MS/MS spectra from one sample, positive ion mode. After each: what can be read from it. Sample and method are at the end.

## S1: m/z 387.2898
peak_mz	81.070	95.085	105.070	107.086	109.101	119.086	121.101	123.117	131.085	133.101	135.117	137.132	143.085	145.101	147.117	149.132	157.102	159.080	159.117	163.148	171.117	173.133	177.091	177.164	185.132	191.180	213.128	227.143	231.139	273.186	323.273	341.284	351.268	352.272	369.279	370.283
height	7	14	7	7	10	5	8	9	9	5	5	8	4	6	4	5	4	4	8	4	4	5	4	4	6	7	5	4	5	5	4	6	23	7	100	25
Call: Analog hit: 3-hydroxy-5-cholestenoic acid | CC(CCCC(C)C1CCC2C3CC=C4CC(O)CCC4(C)C3CCC12C)C(=O)O | [M+H]+ | delta -30.0470 | -C2H6. (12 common, 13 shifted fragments) Ion C25H39O3+, neutral C25H38O3. The scaffold is a hypothesis. It comes off at 945 s.
Peak assignments: 81.070 C6H9+; 95.085 C7H11+; 105.070 C8H9+; 107.086 C8H11+; 109.101 C8H13+; 119.086 C9H11+; 121.101 C9H13+; 123.117 C9H15+; 131.085 C10H11+; 133.101 C10H13+; 135.117 C10H15+; 145.101 C11H13+; 147.117 C11H15+; 149.132 C11H17+; 157.102 C12H13+; 159.117 C12H15+; 163.148 C12H19+; 171.117 C13H15+; 173.133 C13H17+; 185.132 C14H17+; 351.268 C25H35O+ (2 H2O lost); 369.279 C25H37O2+ (H2O lost)

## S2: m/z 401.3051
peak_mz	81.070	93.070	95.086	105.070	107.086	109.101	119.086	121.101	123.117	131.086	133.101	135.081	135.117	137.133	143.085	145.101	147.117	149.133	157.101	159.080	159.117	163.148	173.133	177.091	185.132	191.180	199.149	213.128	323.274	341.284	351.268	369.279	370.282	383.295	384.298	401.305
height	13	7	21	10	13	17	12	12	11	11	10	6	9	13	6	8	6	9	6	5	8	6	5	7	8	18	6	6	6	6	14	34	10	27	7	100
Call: Likely formula C26H40O3 ([M+H]+, ion C26H41O3+). It comes off at 945 s.
Peak assignments: 81.070 C6H9+; 93.070 C7H9+; 95.086 C7H11+; 105.070 C8H9+; 107.086 C8H11+; 109.101 C8H13+; 119.086 C9H11+; 121.101 C9H13+; 123.117 C9H15+; 131.086 C10H11+; 133.101 C10H13+; 135.081 C9H11O+; 135.117 C10H15+; 137.133 C10H17+; 143.085 C11H11+; 145.101 C11H13+; 147.117 C11H15+; 149.133 C11H17+; 157.101 C12H13+; 159.080 C11H11O+; 159.117 C12H15+; 163.148 C12H19+; 173.133 C13H17+; 177.091 C11H13O2+; 185.132 C14H17+; 199.149 C15H19+; 213.128 C15H17O+; 323.274 C24H35+ (C2H6O3 lost); 341.284 C24H37O+ (C2H4O2 lost); 351.268 C25H35O+ (CH6O2 lost); 369.279 C25H37O2+ (CH4O lost); 383.295 C26H39O2+ (H2O lost); 401.305 C26H41O3+ precursor

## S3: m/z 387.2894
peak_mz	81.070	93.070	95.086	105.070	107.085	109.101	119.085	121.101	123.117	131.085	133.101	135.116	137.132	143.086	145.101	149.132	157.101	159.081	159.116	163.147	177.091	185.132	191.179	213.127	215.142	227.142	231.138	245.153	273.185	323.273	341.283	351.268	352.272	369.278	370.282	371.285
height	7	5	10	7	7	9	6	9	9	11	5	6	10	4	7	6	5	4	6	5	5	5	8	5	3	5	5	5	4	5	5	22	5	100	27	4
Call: The ion is C25H39O3+. It comes off at 943 s.
Peak assignments: 81.070 C6H9+; 93.070 C7H9+; 95.086 C7H11+; 105.070 C8H9+; 107.085 C8H11+; 109.101 C8H13+; 119.085 C9H11+; 121.101 C9H13+; 123.117 C9H15+; 131.085 C10H11+; 133.101 C10H13+; 135.116 C10H15+; 137.132 C10H17+; 143.086 C11H11+; 145.101 C11H13+; 149.132 C11H17+; 157.101 C12H13+; 159.116 C12H15+; 163.147 C12H19+; 177.091 C11H13O2+; 185.132 C14H17+; 213.127 C15H17O+; 227.142 C16H19O+; 231.138 C15H19O2+; 245.153 C16H21O2+; 273.185 C18H25O2+; 323.273 C24H35+ (CH2O2 + H2O lost); 341.283 C24H37O+ (CH2O2 lost); 351.268 C25H35O+ (2 H2O lost); 369.278 C25H37O2+ (H2O lost)

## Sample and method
Sample origin: Hyrtios (sponge)
Preparation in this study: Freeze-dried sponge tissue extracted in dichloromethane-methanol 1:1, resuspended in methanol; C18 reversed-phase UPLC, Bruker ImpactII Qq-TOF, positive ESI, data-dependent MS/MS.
Sample: material: frozen sponge tissue; extract: dichloromethane-methanol (1:1); setting: Solomon Islands; method: C18 reversed phase, positive ESI, Bruker ImpactII Qq-TOF
Data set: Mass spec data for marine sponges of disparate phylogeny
Tags: Marine sponge, Natural products
